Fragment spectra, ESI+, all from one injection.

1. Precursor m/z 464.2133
very strong: 260.1229 [C10H18N3O5+]
medium: 86.0589 [C4H8NO+], 261.1252
weak: 120.0794, 143.0820, 171.0753 [C7H11N2O3+], 177.1010 [C10H13N2O+], 205.0963
-> Ion C21H30N5O7+, likely [M+H]+ of C21H29N5O7; structure open. Confidence 0.96. Retention time: 2.0 min.
Structure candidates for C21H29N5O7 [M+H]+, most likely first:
- 0.22 CC(NC(=O)CNC(=O)C1CC(O)CN1C(=O)C(Cc1ccccc1)NC(=O)CN)C(=O)O (in silico)
- 0.78 something else

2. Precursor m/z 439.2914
very strong: 211.1434 [C11H19N2O2+], 439.2915 [C22H39N4O5+ precursor]
strong: 86.0957 [C5H12N+], 183.1477 [C10H19N2O+], 229.1544 [C11H21N2O3+], 324.2276 [C17H30N3O3+], 326.2077 [C16H28N3O4+]
medium: 116.0692
weak: 87.0986, 98.0589 [C5H8NO+], 117.0726, 126.0538 [C6H8NO2+], 184.1518, 212.1468, 230.1532, 296.2332 [C16H30N3O2+], 325.2312, 327.2095, 342.2373
-> Ion C22H39N4O5+, likely [M+H]+ of C22H38N4O5; structure open. Confidence 0.99. Retention time: 2.5 min.
Structure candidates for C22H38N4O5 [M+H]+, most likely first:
- 0.07 CC(C)CC(N)C(=O)N1CCCC1C(=O)NC(CC(C)C)C(=O)N1CCCC1C(=O)O (in silico)
- 0.04 CCC(C)C(N)C(=O)N1CCCC1C(=O)NC(CC(C)C)C(=O)N1CCCC1C(=O)O (in silico)
- 0.03 CCC(C)C(NC(=O)C1CCCN1C(=O)C(N)CC(C)C)C(=O)N1CCCC1C(=O)O (in silico)
- 0.86 something else

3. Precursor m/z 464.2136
very strong: 260.1227 [C10H18N3O5+]
medium: 86.0589 [C4H8NO+], 261.1252
weak: 120.0791, 143.0794, 147.0754, 171.0743, 177.1015 [C10H13N2O+], 205.0961 [C11H13N2O2+]
-> Ion C21H30N5O7+, likely [M+H]+ of C21H29N5O7; structure open. Likely class: Carboxylic acids and derivatives. Confidence 0.97. Retention time: 2.0 min.
Structure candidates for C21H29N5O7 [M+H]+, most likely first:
- 0.22 CC(NC(=O)CNC(=O)C1CC(O)CN1C(=O)C(Cc1ccccc1)NC(=O)CN)C(=O)O (in silico)
- 0.78 something else

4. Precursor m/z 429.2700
very strong: 203.1014 [C8H15N2O4+]
strong: 363.1993 [C18H27N4O4+]
medium: 86.0585, 86.0950 [C5H12N+], 143.0801 [C6H11N2O2+], 171.0753 [C7H11N2O3+], 199.1802 [C11H23N2O+], 227.1746 [C12H23N2O2+], 363.7008, 367.1860
weak: 101.0689, 116.0679, 120.0773, 127.0862 [C6H11N2O+], 129.0658 [C5H9N2O2+], 173.0915 [C7H13N2O3+], 183.1491 [C10H19N2O+], 185.0909 [C8H13N2O3+], 188.1043, 200.1774, 204.1067, 269.1219, 284.1597 [C13H22N3O4+], 316.1826, 329.1740, 364.2045, 367.6847, 429.2648 [C20H37N4O6+ precursor]
-> Ion C20H37N4O6+, likely [M+H]+ of C20H36N4O6; structure open. Confidence 0.95. Retention time: 1.7 min.

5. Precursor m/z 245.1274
very strong: 172.1108 [C12H14N+], 228.1009 [C14H14NO2+], 245.1275 [C14H17N2O2+ precursor]
strong: 182.0953 [C13H12N+]
medium: 130.0641 [C9H8N+], 157.0873 [C11H11N+•], 167.0715 [C12H9N+•], 168.0787, 170.0954 [C12H12N+], 171.1029 [C12H13N+•], 188.0693 [C11H10NO2+], 229.1041
weak: 116.0696 [C5H10NO2+], 118.0634, 131.0700, 132.0790, 143.0714, 144.0784, 146.0577, 156.0788, 158.0946, 159.0912, 166.0641, 169.0844, 173.1147, 183.0992, 199.1214, 210.0911
-> Ion formula C14H17N2O2+; adduct and structure open. Confidence 1.00. Retention time: 2.3 min.

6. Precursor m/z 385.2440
very strong: 215.1380 [C10H19N2O3+]
medium: 86.0953 [C5H12N+], 127.0851 [C6H11N2O+], 155.0799 [C7H11N2O2+], 272.1600 [C12H22N3O4+], 385.2444 [C18H33N4O5+ precursor]
weak: 84.0797 [C5H10N+], 110.0678, 116.0694, 120.0807, 129.1023, 136.0763, 143.1169, 169.1332 [C9H17N2O+], 216.1402, 254.1537, 268.1649, 273.1636, 286.1698, 339.2416
-> Ion C18H33N4O5+, likely [M+H]+ of C18H32N4O5; structure open. Confidence 0.97. Retention time: 2.3 min.
Structure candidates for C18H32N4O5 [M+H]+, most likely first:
- 0.11 CCC(C)C(N)C(=O)NCC(=O)N1CCCC1C(=O)NC(C(=O)O)C(C)C (in silico)
- 0.11 CC(C)CC(N)C(=O)NCC(=O)N1CCCC1C(=O)NC(C(=O)O)C(C)C (in silico)
- 0.78 something else

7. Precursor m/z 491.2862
very strong: 229.1538 [C11H21N2O3+]
medium: 136.0744 [C8H10NO+], 230.1567, 235.1431 [C13H19N2O2+]
weak: 263.1385 [C14H19N2O3+]
-> Ion formula C25H39N4O6+; adduct and structure open. Confidence 0.99. Retention time: 2.5 min.

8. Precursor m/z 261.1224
very strong: 261.1222 [C14H17N2O3+ precursor]
strong: 120.0795, 170.0672 [C7H10N2O3+•]
medium: 86.0591, 114.0536 [C5H8NO2+]
weak: 103.0521, 121.0820, 131.0473, 136.0746, 169.0606, 170.0939, 171.0696, 233.1283 [C13H17N2O2+]
-> Tentative: cyclo(Phe-4-Hyp) (C14H16N2O3, [M+H]+), O=C1NC(Cc2ccccc2)C(=O)N2CC(O)CC12, or a close isomer. Retention time: 2.3 min.

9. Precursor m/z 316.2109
very strong: 102.0898 [C5H12NO+], 316.2092 [C16H30NO5+ precursor]
medium: 84.0803 [C5H10N+], 123.1154 [C9H15+], 130.0637 [C9H8N+]
weak: 81.0692 [C6H9+], 86.0947, 110.0700, 115.0369, 120.0800, 124.0413, 128.1053, 131.0502, 136.0717, 140.0785, 167.0819, 171.1028, 184.1739, 189.1188, 208.1070, 209.1194, 212.0884, 227.1407, 265.1434, 273.1259, 279.1774, 309.6747
-> Ion C16H30NO5+, likely [M+H]+ of C16H29NO5; structure open. Likely class: Fatty Acyls. Confidence 0.91. Retention time: 1.8 min.
Structure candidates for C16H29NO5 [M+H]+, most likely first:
- 0.10 COC(=O)CCC(=O)OCCN1C(C)(C)CC(O)CC1(C)C
- 0.04 CC1(C)CC(OC(=O)CCCC(=O)O)CC(C)(C)N1CCO (in silico)
- 0.04 COC(=O)CCC(=O)OC1CC(C)(C)N(CCO)C(C)(C)C1 (in silico)
- 0.82 something else

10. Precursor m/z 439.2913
very strong: 211.1429 [C11H19N2O2+], 439.2914 [C22H39N4O5+ precursor]
strong: 86.0955 [C5H12N+], 183.1478 [C10H19N2O+], 229.1541 [C11H21N2O3+], 324.2271 [C17H30N3O3+], 326.2068 [C16H28N3O4+]
medium: 116.0695 [C5H10NO2+]
weak: 98.0580, 126.0545 [C6H8NO2+], 184.1490, 212.1461, 213.1565, 230.1572, 296.2300, 325.2291, 327.2106, 342.2361
-> Ion C22H39N4O5+, likely [M+H]+ of C22H38N4O5; structure open. Likely class: Polypeptides. Confidence 0.99. Retention time: 2.6 min.
Structure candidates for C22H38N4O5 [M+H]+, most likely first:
- 0.07 CC(C)CC(N)C(=O)N1CCCC1C(=O)NC(CC(C)C)C(=O)N1CCCC1C(=O)O (in silico)
- 0.04 CCC(C)C(N)C(=O)N1CCCC1C(=O)NC(CC(C)C)C(=O)N1CCCC1C(=O)O (in silico)
- 0.03 CCC(C)C(NC(=O)C1CCCN1C(=O)C(N)CC(C)C)C(=O)N1CCCC1C(=O)O (in silico)
- 0.86 something else

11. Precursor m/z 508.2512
very strong: 508.2508 [C22H34N7O7+ precursor]
strong: 110.0700 [C5H8N3+]
medium: 86.0952 [C5H12N+], 227.1149, 419.2003 [C19H27N6O5+]
weak: 83.0592 [C4H7N2+], 87.0988, 93.0434 [C5H5N2+], 111.0727, 112.0868, 120.0794, 129.1008, 138.0671, 141.0643, 156.0750, 166.0830, 181.1055, 209.1018, 228.1160, 234.1225, 283.1038, 391.2069 [C18H27N6O4+], 392.2112, 393.2269, 393.7324, 420.2060, 437.2064, 490.2354
-> Ion C22H34N7O7+, likely [M+H]+ of C22H33N7O7; structure open. Likely class: Polypeptides. Confidence 0.91. Retention time: 1.8 min.
Structure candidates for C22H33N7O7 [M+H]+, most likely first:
- 0.21 CCC(C)C(NC(=O)CNC(=O)C1CCC(=O)N1)C(=O)NC(Cc1cnc[nH]1)C(=O)NC(C)C(=O)O (in silico)
- 0.79 something else

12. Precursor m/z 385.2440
very strong: 215.1379 [C10H19N2O3+]
strong: 272.1595 [C12H22N3O4+]
medium: 385.2440 [C18H33N4O5+ precursor]
weak: 86.0953 [C5H12N+], 127.0849, 155.0800 [C7H11N2O2+], 169.1325, 171.1113, 216.1408, 268.1645, 273.1623, 339.2392
-> Ion C18H33N4O5+, likely [M+H]+ of C18H32N4O5; structure open. Likely class: Polypeptides. Confidence 0.99. Retention time: 2.3 min.
Structure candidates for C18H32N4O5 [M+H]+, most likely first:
- 0.11 CCC(C)C(N)C(=O)NCC(=O)N1CCCC1C(=O)NC(C(=O)O)C(C)C (in silico)
- 0.11 CC(C)CC(N)C(=O)NCC(=O)N1CCCC1C(=O)NC(C(=O)O)C(C)C (in silico)
- 0.78 something else

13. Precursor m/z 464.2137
very strong: 120.0797, 177.1013 [C10H13N2O+], 260.1229 [C10H18N3O5+], 336.1546 [C16H22N3O5+]
strong: 86.0596 [C4H8NO+], 143.0810 [C6H11N2O2+], 171.0756 [C7H11N2O3+], 360.6719
medium: 84.0783, 91.0365, 110.0729, 129.1019 [C6H13N2O+], 145.0973 [C6H13N2O2+], 147.0697, 178.1039, 199.1801 [C11H23N2O+], 205.0958 [C11H13N2O2+], 242.1480 [C11H20N3O3+], 261.1238, 280.1509, 355.1902 [C20H25N3O3+•]
weak: 155.0798, 158.0885, 167.0807 [C8H11N2O2+], 227.1747 [C12H23N2O2+], 337.1629, 349.1913, 349.2294
-> Ion C21H30N5O7+, likely [M+H]+ of C21H29N5O7; structure open. Confidence 0.91. Retention time: 1.7 min.
Structure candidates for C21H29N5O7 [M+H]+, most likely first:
- 0.11 CC(NC(=O)CN)C(=O)N1CC(O)CC1C(=O)NCC(=O)NC(Cc1ccccc1)C(=O)O (in silico)
- 0.89 something else

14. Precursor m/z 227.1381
very strong: 227.1378 [C11H19N2O3+ precursor]
medium: 86.0952 [C5H12N+]
weak: 86.0591 [C4H8NO+], 87.0615, 114.0527, 114.0901 [C6H12NO+], 119.0460 [C3H7N2O3+], 125.0698 [C6H9N2O+], 136.0735, 136.1108 [C9H14N+], 143.0797, 153.0999, 153.1377 [C9H17N2+], 170.0679 [C7H10N2O3+•], 181.0958 [C9H13N2O2+], 199.1432 [C10H19N2O2+]
-> Ion formula C11H19N2O3+; adduct and structure open. Likely class: Carboxylic acids and derivatives. Confidence 1.00. Retention time: 1.8 min.

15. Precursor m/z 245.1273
very strong: 172.1110 [C12H14N+], 228.1011 [C14H14NO2+], 245.1278 [C14H17N2O2+ precursor]
strong: 182.0954 [C13H12N+]
medium: 130.0642 [C9H8N+], 157.0874 [C11H11N+•], 158.0942, 167.0718 [C12H9N+•], 168.0793 [C12H10N+], 170.0951 [C12H12N+], 171.1028 [C12H13N+•], 188.0694 [C11H10NO2+], 229.1033
weak: 116.0696 [C5H10NO2+], 117.0553, 129.0668, 131.0706, 132.0803, 143.0718, 144.0786, 146.0587, 156.0797 [C11H10N+], 159.0921, 169.0816, 173.1146, 183.0991, 184.1082, 199.1240
-> Ion formula C14H17N2O2+; adduct and structure open. Likely class: Harmala alkaloids. Confidence 1.00. Retention time: 2.3 min.

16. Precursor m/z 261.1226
very strong: 261.1227 [C14H17N2O3+ precursor]
strong: 120.0795
medium: 86.0586, 170.0669 [C7H10N2O3+•]
weak: 84.0792, 87.0625, 91.0538, 103.0529 [C8H7+], 110.0671, 114.0540 [C5H8NO2+], 121.0826, 129.1000, 131.0491 [C9H7O+], 136.0761, 169.0609, 215.1178 [C13H15N2O+], 233.1248
-> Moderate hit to cyclo(Phe-4-Hyp), O=C1NC(Cc2ccccc2)C(=O)N2CC(O)CC12; C14H16N2O3 as [M+H]+. The formula is firmer than the structure. The spectrum does not separate it from cyclo(-L-Phe-D-6-Hyp) (O=C1C(Cc2ccccc2)NC(=O)C2(O)CCCN12). Belongs to Organic acids and derivatives / Carboxylic acids and derivatives. Retention time: 2.3 min.

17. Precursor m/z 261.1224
very strong: 261.1226 [C14H17N2O3+ precursor]
strong: 120.0795
medium: 86.0588 [C4H8NO+], 170.0630, 215.1172 [C13H15N2O+]
weak: 84.0797, 91.0535, 103.0535, 116.0694 [C5H10NO2+], 121.0820, 132.0789, 136.0733, 159.0896, 160.1100, 170.0955 [C12H12N+], 187.1221 [C12H15N2+], 216.1200, 219.1116, 233.1269 [C13H17N2O2+], 243.1105 [C14H15N2O2+], 254.1216
-> Ion formula C14H17N2O3+; adduct and structure open. Likely class: Carboxylic acids and derivatives. Confidence 1.00. Retention time: 2.3 min.

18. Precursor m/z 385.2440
very strong: 215.1379 [C10H19N2O3+]
strong: 272.1595 [C12H22N3O4+]
medium: 385.2444 [C18H33N4O5+ precursor]
weak: 86.0952 [C5H12N+], 127.0851 [C6H11N2O+], 155.0803 [C7H11N2O2+], 169.1327, 171.1123, 216.1410, 268.1654 [C13H22N3O3+], 273.1629, 339.2388
-> Ion C18H33N4O5+, likely [M+H]+ of C18H32N4O5; structure open. Likely class: Polypeptides. Confidence 0.99. Retention time: 2.3 min.
Structure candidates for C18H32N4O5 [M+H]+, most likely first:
- 0.11 CCC(C)C(N)C(=O)NCC(=O)N1CCCC1C(=O)NC(C(=O)O)C(C)C (in silico)
- 0.11 CC(C)CC(N)C(=O)NCC(=O)N1CCCC1C(=O)NC(C(=O)O)C(C)C (in silico)
- 0.78 something else

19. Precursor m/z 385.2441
very strong: 286.1749 [C13H24N3O4+]
strong: 197.1276 [C10H17N2O2+], 385.2431 [C18H33N4O5+ precursor]
medium: 86.0960 [C5H12N+], 110.0707 [C5H8N3+], 169.1331 [C9H17N2O+], 183.1478 [C10H19N2O+], 211.1421 [C11H19N2O2+], 287.1784, 310.2103 [C16H28N3O3+], 315.1530, 363.1782
weak: 84.0436, 101.0698 [C4H9N2O+], 155.0894, 189.1199, 190.1222, 198.1317, 212.1490, 215.1349, 217.1184 [C9H17N2O4+], 235.1185, 237.1225 [C12H17N2O3+], 259.1335 [C16H19O3+], 266.1237, 296.1583 [C14H22N3O4+], 301.1514, 363.6807
-> Ion C18H33N4O5+, likely [M+H]+ of C18H32N4O5; structure open. Likely class: Polypeptides. Confidence 0.98. Retention time: 1.8 min.
Structure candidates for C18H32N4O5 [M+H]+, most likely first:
- 0.15 CC(C)CC(NC(=O)C1CCCN1C(=O)C(N)C(C)C)C(=O)NCC(=O)O (in silico)
- 0.04 CCC(C)C(NC(=O)C1CCCN1C(=O)C(N)C(C)C)C(=O)NCC(=O)O (in silico)
- 0.81 something else

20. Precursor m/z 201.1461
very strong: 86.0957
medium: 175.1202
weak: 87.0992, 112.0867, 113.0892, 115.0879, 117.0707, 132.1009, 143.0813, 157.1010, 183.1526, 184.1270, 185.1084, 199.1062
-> Unassigned. Retention time: 2.2 min.

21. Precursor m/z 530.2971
very strong: 229.1540 [C11H21N2O3+]
medium: 127.0854 [C6H11N2O+], 155.0804 [C7H11N2O2+], 230.1567, 302.1497 [C16H20N3O3+], 530.2966 [C27H40N5O6+ precursor]
weak: 86.0955, 120.0795, 274.1545, 284.1387, 303.1525, 376.2224 [C20H30N3O4+], 399.2022, 442.2650
-> Ion C27H40N5O6+, likely [M+H]+ of C27H39N5O6; structure open. Likely class: Polypeptides. Confidence 0.98. Retention time: 2.6 min.
Structure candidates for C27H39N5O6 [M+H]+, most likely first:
- 0.49 CCC(C)C(NC(=O)C1CCCN1C(=O)C(Cc1ccccc1)NC(=O)C1CCCN1C(=O)CN)C(=O)O
- 0.21 CC(C)CC(NC(=O)C1CCCN1C(=O)C(Cc1ccccc1)NC(=O)C1CCCN1C(=O)CN)C(=O)O
- 0.30 something else

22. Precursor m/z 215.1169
very strong: 158.0952 [C11H12N+]
strong: 215.1167 [C13H15N2O+ precursor]
medium: 130.0646 [C9H8N+], 154.0642 [C11H8N+], 159.0999, 168.0768, 170.0949 [C12H12N+], 186.0900 [C12H12NO+]
weak: 100.1150, 111.0400, 117.0564, 118.0556, 128.0566, 141.1020, 143.0708, 151.0568, 155.0695, 160.0632, 167.0708, 169.0833, 178.9731, 181.0813, 182.0824, 186.1247, 187.0945, 192.0782, 197.1087, 198.0915 [C13H12NO+]
-> Ion formula C13H15N2O+; adduct and structure open. Confidence 0.96. Retention time: 1.6 min.

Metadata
Source given for the study: Homo sapiens
Instrument: maXis
Sample: extract: SPE, 100% methanol elution; strain: Megasphaera sp. DNF00912; setting: anaerobic; method: C18 reverse phase, positive ESI, maXis Impact HD; material: culture supernatant; medium: brain heart infusion broth
Title: HMP cultures full set
